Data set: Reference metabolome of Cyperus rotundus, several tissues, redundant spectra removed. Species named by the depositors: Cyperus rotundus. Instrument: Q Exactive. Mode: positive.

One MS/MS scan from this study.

Scan(spectrum=1, parentMz=385.1278, chargeState="1+", collisionEnergy=27.5, mz=[310.079, 309.075, 191.034, 59.050], intensity=[0.044, 1.000, 0.047, 0.090], annotation=["", "C18H13O5+ loss of C3H8O2", "C10H7O4+", "C3H7O+"])
-> Best ion formula, uncertain: C21H21O7+. Confidence 0.81.
